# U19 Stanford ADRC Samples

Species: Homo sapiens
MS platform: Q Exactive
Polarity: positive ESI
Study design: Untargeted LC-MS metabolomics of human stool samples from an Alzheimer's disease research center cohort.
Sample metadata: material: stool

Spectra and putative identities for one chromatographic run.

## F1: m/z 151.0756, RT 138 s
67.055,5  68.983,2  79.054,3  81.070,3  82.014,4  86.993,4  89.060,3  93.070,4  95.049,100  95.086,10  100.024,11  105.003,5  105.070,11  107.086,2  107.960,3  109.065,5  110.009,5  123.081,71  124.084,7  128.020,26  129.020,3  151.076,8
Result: The ion is C9H11O2+.
Peaks: 67.055 C5H7+ loss of C4H4O2 | 95.049 C6H7O+ loss of C3H4O | 95.086 C7H11+ loss of C2O2 | 105.070 C8H9+ loss of CH2O2 | 109.065 C7H9O+ loss of C2H2O | 123.081 C8H11O+ loss of CO | 151.076 C9H11O2+ (precursor)

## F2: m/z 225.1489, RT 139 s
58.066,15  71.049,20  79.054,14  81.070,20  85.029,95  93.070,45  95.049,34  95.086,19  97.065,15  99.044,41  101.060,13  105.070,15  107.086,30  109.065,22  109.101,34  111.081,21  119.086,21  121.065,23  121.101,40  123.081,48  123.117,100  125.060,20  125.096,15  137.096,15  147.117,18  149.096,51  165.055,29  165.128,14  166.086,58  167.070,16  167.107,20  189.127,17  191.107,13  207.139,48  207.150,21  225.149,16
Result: Likely formula C13H20O3 ([M+H]+, ion C13H21O3+).
Peaks: 71.049 C4H7O+ loss of C9H14O2 | 79.054 C6H7+ loss of C7H14O3 | 81.070 C6H9+ loss of C7H12O3 | 85.029 C4H5O2+ loss of C9H16O | 93.070 C7H9+ loss of C6H12O3 | 95.049 C6H7O+ loss of C7H14O2 | 95.086 C7H11+ loss of C6H10O3 | 97.065 C6H9O+ loss of C7H12O2 | 99.044 C5H7O2+ loss of C8H14O | 101.060 C5H9O2+ loss of C8H12O | 105.070 C8H9+ loss of C5H12O3 | 107.086 C8H11+ loss of C5H10O3 | 109.065 C7H9O+ loss of C6H12O2 | 109.101 C8H13+ loss of C5H8O3 | 111.081 C7H11O+ loss of C6H10O2 | 119.086 C9H11+ loss of C4H10O3 | 121.065 C8H9O+ loss of C5H12O2 | 121.101 C9H13+ loss of C4H8O3 | 123.081 C8H11O+ loss of C5H10O2 | 123.117 C9H15+ loss of C4H6O3 | 125.060 C7H9O2+ loss of C6H12O | 125.096 C8H13O+ loss of C5H8O2 | 137.096 C9H13O+ loss of C4H8O2 | 147.117 C11H15+ loss of C2H6O3 | 149.096 C10H13O+ loss of C3H8O2 | 165.128 C11H17O+ loss of C2H4O2 | 167.070 C9H11O3+ loss of C4H10 | 167.107 C10H15O2+ loss of C3H6O | 189.127 C13H17O+ loss of 2 H2O | 191.107 C12H15O2+ loss of CH6O | 207.139 C13H19O2+ loss of H2O | 225.149 C13H21O3+ (precursor)

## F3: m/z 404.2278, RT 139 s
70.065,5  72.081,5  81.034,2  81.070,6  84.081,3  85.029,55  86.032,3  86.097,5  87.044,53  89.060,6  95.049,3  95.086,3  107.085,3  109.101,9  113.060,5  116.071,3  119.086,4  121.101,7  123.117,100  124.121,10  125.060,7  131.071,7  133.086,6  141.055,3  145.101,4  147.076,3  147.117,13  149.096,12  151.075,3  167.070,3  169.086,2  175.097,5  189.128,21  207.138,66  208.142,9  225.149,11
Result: Likely formula C19H30O8 ([M+NH4]+, ion C19H34NO8+). Class: Prenol lipids.
Peaks: 81.070 C6H9+ | 85.029 C4H5O2+ | 87.044 C4H7O2+ | 89.060 C4H9O2+ | 109.101 C8H13+ | 113.060 C6H9O2+ | 121.101 C9H13+ | 123.117 C9H15+ | 125.060 C7H9O2+ | 131.071 C6H11O3+ | 133.086 C6H13O3+ | 147.117 C11H15+ | 149.096 C10H13O+ | 175.097 C8H15O4+ | 189.128 C13H17O+ | 207.138 C13H19O2+ loss of C6H15NO6 | 225.149 C13H21O3+ loss of C6H13NO5
Possible structures for C19H30O8 [M+NH4]+ (probability): 23% CC(=O)C=C(O)C1=C(C)CC(OC2OC(CO)C(O)C(O)C2O)CC1(C)C | 8% CC(=O)C=CC12OC1(C)CC(OC1OC(CO)C(O)C(O)C1O)CC2(C)C | 6% Sonchuionoside C, CC(=O)C=CC1=C(C)C(O)C(OC2OC(CO)C(O)C(O)C2O)CC1(C)C | 4% Citroside A, CC(=O)C=C=C1C(C)(C)CC(O)CC1(C)OC1OC(CO)C(O)C(O)C1O | 59% not listed

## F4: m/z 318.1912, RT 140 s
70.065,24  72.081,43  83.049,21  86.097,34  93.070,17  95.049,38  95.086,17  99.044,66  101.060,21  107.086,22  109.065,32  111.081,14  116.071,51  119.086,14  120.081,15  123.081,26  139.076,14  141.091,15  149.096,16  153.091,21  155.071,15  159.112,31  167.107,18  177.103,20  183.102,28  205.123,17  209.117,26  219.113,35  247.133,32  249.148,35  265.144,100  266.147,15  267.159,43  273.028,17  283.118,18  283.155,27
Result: The ion is C15H28NO6+.
Peaks: 83.049 C5H7O+ | 93.070 C7H9+ | 95.049 C6H7O+ | 95.086 C7H11+ | 99.044 C5H7O2+ | 101.060 C5H9O2+ | 107.086 C8H11+ | 109.065 C7H9O+ | 111.081 C7H11O+ | 119.086 C9H11+ loss of C6H17NO6 | 123.081 C8H11O+ loss of C7H17NO5 | 139.076 C8H11O2+ loss of C7H17NO4 | 141.091 C8H13O2+ loss of C7H15NO4 | 149.096 C10H13O+ loss of C5H15NO5 | 153.091 C9H13O2+ loss of C6H15NO4 | 155.071 C8H11O3+ loss of C7H17NO3 | 167.107 C10H15O2+ loss of C5H13NO4 | 183.102 C10H15O3+ loss of C5H13NO3 | 205.123 C13H17O2+ loss of C2H11NO4 | 209.117 C12H17O3+ loss of C3H11NO3 | 247.133 C15H19O3+ loss of H9NO3 | 265.144 C15H21O4+ loss of 2 H2O + NH3 | 283.155 C15H23O5+ loss of H2O + NH3

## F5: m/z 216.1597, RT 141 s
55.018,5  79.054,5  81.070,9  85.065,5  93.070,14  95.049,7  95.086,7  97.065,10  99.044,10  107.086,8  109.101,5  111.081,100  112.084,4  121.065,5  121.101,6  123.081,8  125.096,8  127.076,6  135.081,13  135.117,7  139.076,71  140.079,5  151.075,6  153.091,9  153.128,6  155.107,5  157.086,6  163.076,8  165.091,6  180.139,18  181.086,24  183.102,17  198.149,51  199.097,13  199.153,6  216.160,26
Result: The ion is C11H22NO3+.
Peaks: 55.018 C3H3O+ loss of C8H19NO2 | 79.054 C6H7+ loss of C5H15NO3 | 81.070 C6H9+ loss of C5H13NO3 | 85.065 C5H9O+ loss of C6H13NO2 | 93.070 C7H9+ loss of C4H13NO3 | 95.049 C6H7O+ loss of C5H15NO2 | 95.086 C7H11+ loss of C4H11NO3 | 97.065 C6H9O+ loss of C5H13NO2 | 99.044 C5H7O2+ loss of C6H15NO | 107.086 C8H11+ loss of C3H11NO3 | 109.101 C8H13+ loss of C3H9NO3 | 111.081 C7H11O+ loss of C4H11NO2 | 121.065 C8H9O+ loss of C3H13NO2 | 121.101 C9H13+ loss of C2H9NO3 | 123.081 C8H11O+ loss of C3H11NO2 | 125.096 C8H13O+ loss of C3H9NO2 | 127.076 C7H11O2+ loss of C4H11NO | 135.081 C9H11O+ loss of C2H11NO2 | 135.117 C10H15+ loss of CH7NO3 | 139.076 C8H11O2+ loss of C3H11NO | 153.091 C9H13O2+ loss of C2H9NO | 153.128 C10H17O+ loss of CH5NO2 | 155.107 C9H15O2+ loss of C2H7NO | 157.086 C8H13O3+ loss of C3H9N | 180.139 C11H18NO+ loss of 2 H2O | 198.149 C11H20NO2+ loss of H2O | 216.160 C11H22NO3+ (precursor)

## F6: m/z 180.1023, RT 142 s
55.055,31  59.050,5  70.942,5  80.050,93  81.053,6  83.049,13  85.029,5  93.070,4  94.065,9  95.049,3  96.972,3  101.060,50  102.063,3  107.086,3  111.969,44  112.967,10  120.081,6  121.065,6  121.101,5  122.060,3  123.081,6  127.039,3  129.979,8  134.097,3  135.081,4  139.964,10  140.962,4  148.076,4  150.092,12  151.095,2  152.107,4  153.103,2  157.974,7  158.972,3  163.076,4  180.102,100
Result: The ion is C10H14NO2+.
Peaks: 55.055 C4H7+ loss of C6H7NO2 | 59.050 C3H7O+ loss of C7H7NO | 80.050 C5H6N+ loss of C5H8O2 | 83.049 C5H7O+ loss of C5H7NO | 85.029 C4H5O2+ loss of C6H9N | 93.070 C7H9+ loss of C3H5NO2 | 94.065 C6H8N+ loss of C4H6O2 | 101.060 C5H9O2+ loss of C5H5N | 120.081 C8H10N+ loss of C2H4O2 | 121.065 C8H9O+ loss of C2H5NO | 121.101 C9H13+ loss of CHNO2 | 123.081 C8H11O+ loss of C2H3NO | 148.076 C9H10NO+ loss of CH4O | 150.092 C9H12NO+ loss of CH2O | 152.107 C9H14NO+ loss of CO | 163.076 C10H11O2+ loss of NH3 | 180.102 C10H14NO2+ (precursor)
Possible structures for C10H14NO2 [M]+ (probability): 12% carboxybutylpyridinium, O=C(O)CCCC[n+]1ccccc1 | 88% not listed

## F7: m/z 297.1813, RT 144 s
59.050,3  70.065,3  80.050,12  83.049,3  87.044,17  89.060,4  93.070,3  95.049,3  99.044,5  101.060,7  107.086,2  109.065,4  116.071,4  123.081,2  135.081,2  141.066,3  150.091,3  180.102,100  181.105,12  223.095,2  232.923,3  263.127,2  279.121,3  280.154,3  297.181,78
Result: The ion is C15H25N2O4+.
Peaks: 80.050 C5H6N+ | 87.044 C4H7O2+ | 99.044 C5H7O2+ loss of C10H18N2O2 | 101.060 C5H9O2+ loss of C10H16N2O2 | 109.065 C7H9O+ loss of C8H16N2O3 | 180.102 C10H14NO2+ loss of C5H11NO2 | 297.181 C15H25N2O4+ (precursor)

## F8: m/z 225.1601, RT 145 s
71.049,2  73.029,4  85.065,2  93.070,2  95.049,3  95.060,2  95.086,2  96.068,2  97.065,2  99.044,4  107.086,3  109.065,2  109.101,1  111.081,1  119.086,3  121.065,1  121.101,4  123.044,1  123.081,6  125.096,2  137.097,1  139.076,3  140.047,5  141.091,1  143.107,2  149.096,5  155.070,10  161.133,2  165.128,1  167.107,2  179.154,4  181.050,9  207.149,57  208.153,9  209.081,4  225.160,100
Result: Likely formula C12H20N2O2 ([M+H]+, ion C12H21N2O2+).
Peaks: 73.029 C3H5O2+ loss of C9H16N2 | 93.070 C7H9+ loss of C5H12N2O2 | 95.049 C6H7O+ loss of C6H14N2O | 95.086 C7H11+ loss of C5H10N2O2 | 99.044 C5H7O2+ loss of C7H14N2 | 107.086 C8H11+ loss of C4H10N2O2 | 119.086 C9H11+ loss of C3H10N2O2 | 121.101 C9H13+ loss of C3H8N2O2 | 123.081 C8H11O+ loss of C4H10N2O | 139.076 C8H11O2+ loss of C4H10N2 | 149.096 C10H13O+ loss of C2H8N2O | 167.107 C10H15O2+ loss of C2H6N2 | 179.154 C11H19N2+ loss of CH2O2 | 207.149 C12H19N2O+ loss of H2O | 225.160 C12H21N2O2+ (precursor)

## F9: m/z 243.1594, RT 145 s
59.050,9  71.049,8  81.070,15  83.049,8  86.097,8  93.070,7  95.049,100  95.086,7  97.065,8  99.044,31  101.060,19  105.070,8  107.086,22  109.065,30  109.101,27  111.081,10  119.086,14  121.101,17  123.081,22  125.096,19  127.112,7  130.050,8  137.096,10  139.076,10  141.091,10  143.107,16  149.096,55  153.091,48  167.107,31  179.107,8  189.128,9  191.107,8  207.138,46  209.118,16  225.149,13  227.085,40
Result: The ion is C13H23O4+.
Peaks: 59.050 C3H7O+ loss of C10H16O3 | 71.049 C4H7O+ loss of C9H16O3 | 81.070 C6H9+ loss of C7H14O4 | 83.049 C5H7O+ loss of C8H16O3 | 93.070 C7H9+ loss of C6H14O4 | 95.049 C6H7O+ loss of C7H16O3 | 95.086 C7H11+ loss of C6H12O4 | 97.065 C6H9O+ loss of C7H14O3 | 99.044 C5H7O2+ loss of C8H16O2 | 101.060 C5H9O2+ loss of C8H14O2 | 105.070 C8H9+ loss of C5H14O4 | 107.086 C8H11+ loss of C5H12O4 | 109.065 C7H9O+ loss of C6H14O3 | 109.101 C8H13+ loss of C5H10O4 | 111.081 C7H11O+ loss of C6H12O3 | 119.086 C9H11+ loss of C4H12O4 | 121.101 C9H13+ loss of C4H10O4 | 123.081 C8H11O+ loss of C5H12O3 | 125.096 C8H13O+ loss of C5H10O3 | 127.112 C8H15O+ loss of C5H8O3 | 137.096 C9H13O+ loss of C4H10O3 | 139.076 C8H11O2+ loss of C5H12O2 | 141.091 C8H13O2+ loss of C5H10O2 | 143.107 C8H15O2+ loss of C5H8O2 | 149.096 C10H13O+ loss of C3H10O3 | 153.091 C9H13O2+ loss of C4H10O2 | 167.107 C10H15O2+ loss of C3H8O2 | 179.107 C11H15O2+ loss of C2H8O2 | 189.128 C13H17O+ loss of 3 H2O | 191.107 C12H15O2+ loss of CH8O2 | 207.138 C13H19O2+ loss of 2 H2O | 209.118 C12H17O3+ loss of CH6O | 225.149 C13H21O3+ loss of H2O

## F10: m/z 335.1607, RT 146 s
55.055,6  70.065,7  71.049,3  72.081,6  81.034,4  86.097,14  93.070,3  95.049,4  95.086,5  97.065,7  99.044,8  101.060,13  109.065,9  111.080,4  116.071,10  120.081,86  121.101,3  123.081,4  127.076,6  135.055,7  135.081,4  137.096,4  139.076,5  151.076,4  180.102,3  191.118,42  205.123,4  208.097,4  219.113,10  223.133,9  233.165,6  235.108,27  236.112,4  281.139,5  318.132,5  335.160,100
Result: Best ion formula, uncertain: C17H23N2O5+.
Peaks: 55.055 C4H7+ | 70.065 C4H8N+ | 72.081 C4H10N+ | 81.034 C5H5O+ | 86.097 C5H12N+ | 93.070 C7H9+ | 95.049 C6H7O+ | 95.086 C7H11+ | 97.065 C6H9O+ | 99.044 C5H7O2+ | 101.060 C5H9O2+ | 109.065 C7H9O+ | 111.080 C7H11O+ | 116.071 C5H10NO2+ | 120.081 C8H10N+ | 123.081 C8H11O+ | 127.076 C7H11O2+ | 135.055 C7H7N2O+ | 135.081 C9H11O+ | 137.096 C9H13O+ loss of C8H10N2O4 | 139.076 C8H11O2+ loss of C9H12N2O3 | 151.076 C9H11O2+ loss of C8H12N2O3 | 180.102 C10H14NO2+ loss of C7H9NO3 | 191.118 C11H15N2O+ loss of C6H8O4 | 205.123 C13H17O2+ loss of C4H6N2O3 | 208.097 C11H14NO3+ loss of C6H9NO2 | 219.113 C12H15N2O2+ loss of C5H8O3 | 223.133 C13H19O3+ loss of C4H4N2O2 | 233.165 C14H21N2O+ loss of C3H2O4 | 235.108 C12H15N2O3+ loss of C5H8O2 | 281.139 C15H21O5+ loss of C2H2N2 | 335.160 C17H23N2O5+ (precursor)

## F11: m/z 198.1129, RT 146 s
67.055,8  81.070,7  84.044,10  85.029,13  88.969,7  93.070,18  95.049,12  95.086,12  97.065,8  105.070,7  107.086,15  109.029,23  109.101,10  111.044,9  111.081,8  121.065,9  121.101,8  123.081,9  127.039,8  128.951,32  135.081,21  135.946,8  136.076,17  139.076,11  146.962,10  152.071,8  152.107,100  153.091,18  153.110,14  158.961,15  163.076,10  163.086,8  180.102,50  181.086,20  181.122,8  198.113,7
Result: The ion is C10H16NO3+.
Peaks: 67.055 C5H7+ loss of C5H9NO3 | 81.070 C6H9+ loss of C4H7NO3 | 84.044 C4H6NO+ loss of C6H10O2 | 85.029 C4H5O2+ loss of C6H11NO | 93.070 C7H9+ loss of C3H7NO3 | 95.049 C6H7O+ loss of C4H9NO2 | 95.086 C7H11+ loss of C3H5NO3 | 97.065 C6H9O+ loss of C4H7NO2 | 105.070 C8H9+ loss of C2H7NO3 | 107.086 C8H11+ loss of C2H5NO3 | 109.029 C6H5O2+ loss of C4H11NO | 109.101 C8H13+ loss of C2H3NO3 | 111.044 C6H7O2+ loss of C4H9NO | 111.081 C7H11O+ loss of C3H5NO2 | 121.065 C8H9O+ loss of C2H7NO2 | 121.101 C9H13+ loss of CH3NO3 | 123.081 C8H11O+ loss of C2H5NO2 | 127.039 C6H7O3+ loss of C4H9N | 135.081 C9H11O+ loss of CH5NO2 | 136.076 C8H10NO+ loss of C2H6O2 | 139.076 C8H11O2+ loss of C2H5NO | 152.071 C8H10NO2+ loss of C2H6O | 152.107 C9H14NO+ loss of CH2O2 | 153.091 C9H13O2+ loss of CH3NO | 163.076 C10H11O2+ loss of H2O + NH3 | 180.102 C10H14NO2+ loss of H2O | 181.086 C10H13O3+ loss of NH3 | 198.113 C10H16NO3+ (precursor)

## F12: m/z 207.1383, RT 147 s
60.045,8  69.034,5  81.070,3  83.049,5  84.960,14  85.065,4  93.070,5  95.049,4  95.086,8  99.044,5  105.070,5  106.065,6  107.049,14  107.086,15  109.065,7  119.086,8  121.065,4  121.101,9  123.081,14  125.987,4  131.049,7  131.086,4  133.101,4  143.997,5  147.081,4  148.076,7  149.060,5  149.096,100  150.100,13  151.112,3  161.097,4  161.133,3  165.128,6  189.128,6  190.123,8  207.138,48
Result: The ion is C13H19O2+.
Peaks: 69.034 C4H5O+ loss of C9H14O | 83.049 C5H7O+ loss of C8H12O | 93.070 C7H9+ loss of C6H10O2 | 95.086 C7H11+ loss of C6H8O2 | 99.044 C5H7O2+ loss of C8H12 | 105.070 C8H9+ loss of C5H10O2 | 107.049 C7H7O+ loss of C6H12O | 107.086 C8H11+ loss of C5H8O2 | 109.065 C7H9O+ loss of C6H10O | 119.086 C9H11+ loss of C4H8O2 | 121.101 C9H13+ loss of C4H6O2 | 123.081 C8H11O+ loss of C5H8O | 131.086 C10H11+ loss of C3H8O2 | 149.060 C9H9O2+ loss of C4H10 | 149.096 C10H13O+ loss of C3H6O | 165.128 C11H17O+ loss of C2H2O | 189.128 C13H17O+ loss of H2O | 207.138 C13H19O2+ (precursor)

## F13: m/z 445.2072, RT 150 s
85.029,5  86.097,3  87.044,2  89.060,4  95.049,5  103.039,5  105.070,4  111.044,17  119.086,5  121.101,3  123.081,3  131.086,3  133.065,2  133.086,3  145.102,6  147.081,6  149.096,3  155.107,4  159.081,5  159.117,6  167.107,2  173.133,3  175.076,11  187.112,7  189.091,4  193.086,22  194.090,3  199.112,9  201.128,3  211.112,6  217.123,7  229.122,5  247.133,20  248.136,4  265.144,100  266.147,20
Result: [M+H]+ of C21H32O10; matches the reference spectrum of CC(C=CC1(O)C2(C)COC1(C)CC(OC1OC(CO)C(O)C(O)C1O)C2)=CC(=O)O. Isomers are not excluded. Class: Lipids and lipid-like molecules > Prenol lipids.
Peaks: 85.029 C4H5O2+ | 95.049 C6H7O+ | 105.070 C8H9+ | 111.044 C6H7O2+ | 119.086 C9H11+ | 123.081 C8H11O+ | 131.086 C10H11+ | 133.065 C9H9O+ | 145.102 C11H13+ | 147.081 C10H11O+ | 149.096 C10H13O+ | 159.081 C11H11O+ | 159.117 C12H15+ | 173.133 C13H17+ | 175.076 C11H11O2+ | 187.112 C13H15O+ | 189.091 C12H13O2+ | 193.086 C11H13O3+ | 199.112 C14H15O+ | 201.128 C14H17O+ | 211.112 C15H15O+ | 217.123 C14H17O2+ | 229.122 C15H17O2+ | 247.133 C15H19O3+ loss of C6H14O7 | 265.144 C15H21O4+ loss of C6H12O6

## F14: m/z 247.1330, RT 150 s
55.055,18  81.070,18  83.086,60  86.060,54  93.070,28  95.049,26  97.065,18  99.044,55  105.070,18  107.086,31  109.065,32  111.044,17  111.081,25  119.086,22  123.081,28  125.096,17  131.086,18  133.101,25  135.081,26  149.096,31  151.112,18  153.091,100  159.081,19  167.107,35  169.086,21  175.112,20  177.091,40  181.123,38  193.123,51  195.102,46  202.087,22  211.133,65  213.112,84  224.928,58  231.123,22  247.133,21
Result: The ion is C15H19O3+.
Peaks: 55.055 C4H7+ loss of C11H12O3 | 81.070 C6H9+ loss of C9H10O3 | 83.086 C6H11+ loss of C9H8O3 | 93.070 C7H9+ loss of C8H10O3 | 95.049 C6H7O+ loss of C9H12O2 | 97.065 C6H9O+ loss of C9H10O2 | 99.044 C5H7O2+ loss of C10H12O | 105.070 C8H9+ loss of C7H10O3 | 107.086 C8H11+ loss of C7H8O3 | 109.065 C7H9O+ loss of C8H10O2 | 111.044 C6H7O2+ loss of C9H12O | 111.081 C7H11O+ loss of C8H8O2 | 119.086 C9H11+ loss of C6H8O3 | 123.081 C8H11O+ loss of C7H8O2 | 125.096 C8H13O+ loss of C7H6O2 | 131.086 C10H11+ loss of C5H8O3 | 133.101 C10H13+ loss of C5H6O3 | 135.081 C9H11O+ loss of C6H8O2 | 149.096 C10H13O+ loss of C5H6O2 | 151.112 C10H15O+ loss of C5H4O2 | 153.091 C9H13O2+ loss of C6H6O | 159.081 C11H11O+ loss of C4H8O2 | 167.107 C10H15O2+ loss of C5H4O | 169.086 C9H13O3+ loss of C6H6 | 175.112 C12H15O+ loss of C3H4O2 | 177.091 C11H13O2+ loss of C4H6O | 181.123 C11H17O2+ loss of C4H2O | 193.123 C12H17O2+ loss of C3H2O | 195.102 C11H15O3+ loss of C4H4 | 247.133 C15H19O3+ (precursor)

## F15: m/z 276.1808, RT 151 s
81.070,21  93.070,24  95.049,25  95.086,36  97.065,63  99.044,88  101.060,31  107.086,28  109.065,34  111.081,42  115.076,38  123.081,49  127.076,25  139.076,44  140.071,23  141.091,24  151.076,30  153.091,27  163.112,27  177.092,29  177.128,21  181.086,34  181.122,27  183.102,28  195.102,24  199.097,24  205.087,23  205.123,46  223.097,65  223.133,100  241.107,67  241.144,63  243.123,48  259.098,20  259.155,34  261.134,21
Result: The ion is C13H26NO5+.
Peaks: 81.070 C6H9+ loss of C7H17NO5 | 93.070 C7H9+ loss of C6H17NO5 | 95.049 C6H7O+ loss of C7H19NO4 | 95.086 C7H11+ loss of C6H15NO5 | 97.065 C6H9O+ loss of C7H17NO4 | 99.044 C5H7O2+ loss of C8H19NO3 | 101.060 C5H9O2+ loss of C8H17NO3 | 107.086 C8H11+ loss of C5H15NO5 | 109.065 C7H9O+ loss of C6H17NO4 | 111.081 C7H11O+ loss of C6H15NO4 | 115.076 C6H11O2+ loss of C7H15NO3 | 123.081 C8H11O+ loss of C5H15NO4 | 127.076 C7H11O2+ loss of C6H15NO3 | 139.076 C8H11O2+ loss of C5H15NO3 | 141.091 C8H13O2+ loss of C5H13NO3 | 151.076 C9H11O2+ loss of C4H15NO3 | 163.112 C11H15O+ loss of C2H11NO4 | 177.092 C11H13O2+ loss of C2H13NO3 | 177.128 C12H17O+ loss of CH9NO4 | 181.086 C10H13O3+ loss of C3H13NO2 | 181.122 C11H17O2+ loss of C2H9NO3 | 183.102 C10H15O3+ loss of C3H11NO2 | 195.102 C11H15O3+ loss of C2H11NO2 | 199.097 C10H15O4+ loss of C3H11NO | 205.123 C13H17O2+ loss of H9NO3 | 223.133 C13H19O3+ loss of 2 H2O + NH3 | 241.144 C13H21O4+ loss of H2O + NH3 | 259.155 C13H23O5+ loss of NH3

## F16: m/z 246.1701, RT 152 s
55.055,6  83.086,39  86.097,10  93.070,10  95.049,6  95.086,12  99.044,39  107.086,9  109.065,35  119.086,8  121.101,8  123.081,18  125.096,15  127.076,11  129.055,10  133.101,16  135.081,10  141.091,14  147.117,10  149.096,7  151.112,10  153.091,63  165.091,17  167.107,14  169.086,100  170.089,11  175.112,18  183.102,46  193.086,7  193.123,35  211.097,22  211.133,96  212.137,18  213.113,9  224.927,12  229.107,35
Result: Likely formula C12H20O4 ([M+NH4]+, ion C12H24NO4+).
Peaks: 55.055 C4H7+ loss of C8H17NO4 | 83.086 C6H11+ loss of C6H13NO4 | 93.070 C7H9+ loss of C5H15NO4 | 95.049 C6H7O+ loss of C6H17NO3 | 95.086 C7H11+ loss of C5H13NO4 | 99.044 C5H7O2+ loss of C7H17NO2 | 107.086 C8H11+ loss of C4H13NO4 | 109.065 C7H9O+ loss of C5H15NO3 | 119.086 C9H11+ loss of C3H13NO4 | 121.101 C9H13+ loss of C3H11NO4 | 123.081 C8H11O+ loss of C4H13NO3 | 125.096 C8H13O+ loss of C4H11NO3 | 127.076 C7H11O2+ loss of C5H13NO2 | 129.055 C6H9O3+ loss of C6H15NO | 133.101 C10H13+ loss of C2H11NO4 | 135.081 C9H11O+ loss of C3H13NO3 | 141.091 C8H13O2+ loss of C4H11NO2 | 147.117 C11H15+ loss of CH9NO4 | 149.096 C10H13O+ loss of C2H11NO3 | 151.112 C10H15O+ loss of C2H9NO3 | 153.091 C9H13O2+ loss of C3H11NO2 | 165.091 C10H13O2+ loss of C2H11NO2 | 167.107 C10H15O2+ loss of C2H9NO2 | 169.086 C9H13O3+ loss of C3H11NO | 175.112 C12H15O+ loss of H9NO3 | 183.102 C10H15O3+ loss of C2H9NO | 193.123 C12H17O2+ loss of 2 H2O + NH3 | 211.133 C12H19O3+ loss of H2O + NH3

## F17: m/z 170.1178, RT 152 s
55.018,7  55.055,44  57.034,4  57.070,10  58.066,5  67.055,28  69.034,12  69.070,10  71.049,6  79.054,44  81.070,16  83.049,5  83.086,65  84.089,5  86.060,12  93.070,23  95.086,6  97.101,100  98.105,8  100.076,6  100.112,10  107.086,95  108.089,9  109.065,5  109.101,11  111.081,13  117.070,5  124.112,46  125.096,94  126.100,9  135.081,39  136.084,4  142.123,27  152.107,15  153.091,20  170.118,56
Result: The ion is C9H16NO2+.
Peaks: 55.018 C3H3O+ loss of C6H13NO | 55.055 C4H7+ loss of C5H9NO2 | 57.034 C3H5O+ loss of C6H11NO | 57.070 C4H9+ loss of C5H7NO2 | 58.066 C3H8N+ loss of C6H8O2 | 67.055 C5H7+ loss of C4H9NO2 | 69.034 C4H5O+ loss of C5H11NO | 69.070 C5H9+ loss of C4H7NO2 | 71.049 C4H7O+ loss of C5H9NO | 79.054 C6H7+ loss of C3H9NO2 | 81.070 C6H9+ loss of C3H7NO2 | 83.049 C5H7O+ loss of C4H9NO | 83.086 C6H11+ loss of C3H5NO2 | 86.060 C4H8NO+ loss of C5H8O | 93.070 C7H9+ loss of C2H7NO2 | 95.086 C7H11+ loss of C2H5NO2 | 97.101 C7H13+ loss of C2H3NO2 | 100.076 C5H10NO+ loss of C4H6O | 100.112 C6H14N+ loss of C3H2O2 | 107.086 C8H11+ loss of CH5NO2 | 109.065 C7H9O+ loss of C2H7NO | 109.101 C8H13+ loss of CH3NO2 | 111.081 C7H11O+ loss of C2H5NO | 117.070 C9H9+ loss of 2 H2O + NH3 | 124.112 C8H14N+ loss of CH2O2 | 125.096 C8H13O+ loss of CH3NO | 135.081 C9H11O+ loss of H2O + NH3 | 142.123 C8H16NO+ loss of CO | 152.107 C9H14NO+ loss of H2O | 153.091 C9H13O2+ loss of NH3 | 170.118 C9H16NO2+ (precursor)

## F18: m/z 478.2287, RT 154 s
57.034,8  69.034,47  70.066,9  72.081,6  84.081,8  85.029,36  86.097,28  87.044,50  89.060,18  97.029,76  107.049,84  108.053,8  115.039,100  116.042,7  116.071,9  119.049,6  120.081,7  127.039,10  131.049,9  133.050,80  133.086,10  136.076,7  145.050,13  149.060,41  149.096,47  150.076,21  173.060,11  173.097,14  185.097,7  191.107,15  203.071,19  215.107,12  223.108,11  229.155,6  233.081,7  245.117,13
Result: The ion is C21H36NO11+. Class: Fatty Acyls.
Peaks: 57.034 C3H5O+ | 69.034 C4H5O+ | 85.029 C4H5O2+ | 87.044 C4H7O2+ | 89.060 C4H9O2+ | 97.029 C5H5O2+ | 107.049 C7H7O+ | 115.039 C5H7O3+ | 119.049 C8H7O+ | 127.039 C6H7O3+ | 131.049 C9H7O+ | 133.050 C5H9O4+ | 133.086 C6H13O3+ | 145.050 C6H9O4+ | 149.060 C9H9O2+ | 149.096 C10H13O+ | 150.076 C5H12NO4+ | 173.060 C11H9O2+ | 173.097 C12H13O+ | 185.097 C13H13O+ | 191.107 C12H15O2+ | 203.071 C12H11O3+ | 215.107 C14H15O2+ | 233.081 C13H13O4+ | 245.117 C15H17O3+
